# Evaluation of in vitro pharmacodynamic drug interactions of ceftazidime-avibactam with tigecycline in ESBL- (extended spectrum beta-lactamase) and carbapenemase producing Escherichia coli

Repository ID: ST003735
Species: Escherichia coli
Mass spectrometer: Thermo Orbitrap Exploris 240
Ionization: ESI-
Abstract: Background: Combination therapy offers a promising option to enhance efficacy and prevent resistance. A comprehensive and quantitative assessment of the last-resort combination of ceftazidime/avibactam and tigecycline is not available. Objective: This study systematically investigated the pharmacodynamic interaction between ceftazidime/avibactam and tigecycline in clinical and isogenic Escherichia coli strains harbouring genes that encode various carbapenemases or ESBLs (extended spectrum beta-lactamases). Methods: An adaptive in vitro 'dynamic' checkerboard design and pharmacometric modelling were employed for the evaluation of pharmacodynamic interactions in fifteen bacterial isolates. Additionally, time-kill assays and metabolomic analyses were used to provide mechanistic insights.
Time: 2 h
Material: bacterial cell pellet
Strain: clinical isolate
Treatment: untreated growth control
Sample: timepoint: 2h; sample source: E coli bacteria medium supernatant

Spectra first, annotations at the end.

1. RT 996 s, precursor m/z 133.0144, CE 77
115.0039 100 C4H3O4- (loss of H2O)
133.0145 50 C4H5O5- (precursor)
71.0140 48 C3H3O2- (loss of CH2O3)
72.9933 16 C2HO3- (loss of C2H4O2)
89.0246 10 C3H5O3- (loss of CO2)
43.0191 9 C2H3O- (loss of C2H2O4)
41.0034 3 C2HO- (loss of C2H4O4)
59.0140 2 C2H3O2- acetate or sugar cross-ring ion
2. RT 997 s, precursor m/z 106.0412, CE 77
106.0412 100 C5H4N3- (precursor)
65.0148 17 C3HN2- (loss of C2H3N)
41.0146 15
50.9160 7
88.1018 5
64.0193 5 C4H2N- (loss of CH2N2)
3. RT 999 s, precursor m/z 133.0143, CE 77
115.0038 100 C4H3O4- (loss of H2O)
71.0140 57 C3H3O2- (loss of CH2O3)
133.0144 54 C4H5O5- (precursor)
72.9933 14 C2HO3- (loss of C2H4O2)
43.0190 10 C2H3O- (loss of C2H2O4)
89.0245 10 C3H5O3- (loss of CO2)
45.0341 2
111.8494 2
112.9258 2
116.8883 2
4. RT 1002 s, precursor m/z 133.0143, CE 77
115.0038 100 C4H3O4- (loss of H2O)
133.0144 52 C4H5O5- (precursor)
71.0140 45 C3H3O2- (loss of CH2O3)
72.9931 15 C2HO3- (loss of C2H4O2)
43.0190 9 C2H3O- (loss of C2H2O4)
89.0247 8 C3H5O3- (loss of CO2)
41.0035 3 C2HO- (loss of C2H4O4)
59.0141 2 C2H3O2- acetate or sugar cross-ring ion
112.0892 2
90.9136 2
40.9326 2
5. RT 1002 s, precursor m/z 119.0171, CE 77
119.0170 100 C4H7O2S- (precursor)
76.9702 68 CHO2S- (loss of C3H6)
60.9752 13 CHOS- (loss of C3H6O)
59.9673 10
101.0068 7 C4H5OS- (loss of H2O)
78.9855 6 CH3O2S- (loss of C3H4)
59.0140 5 C2H3O2- (loss of C2H4S)
44.0193 5
55.0550 5 C4H7- (loss of O2S)

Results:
1 (133.0144): Level 2: Malic acid | C4H6O5 | [M-H]- | C(=O)(O)C(O)CC(=O)O
2 (106.0412): Ion C5H4N3-, likely [M-H]- of C5H5N3; structure open.
3 (133.0143): C4H6O5, seen as [M-H]-. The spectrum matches Malic acid, O=C(O)C(O)CC(=O)O (MSI level 2).
4 (133.0143): Neutral formula C4H6O5 ([M-H]-); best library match Malic acid, SMILES O=C(O)CC(O)C(=O)O.
5 (119.0171): Tentative composition C4H7O2S-.
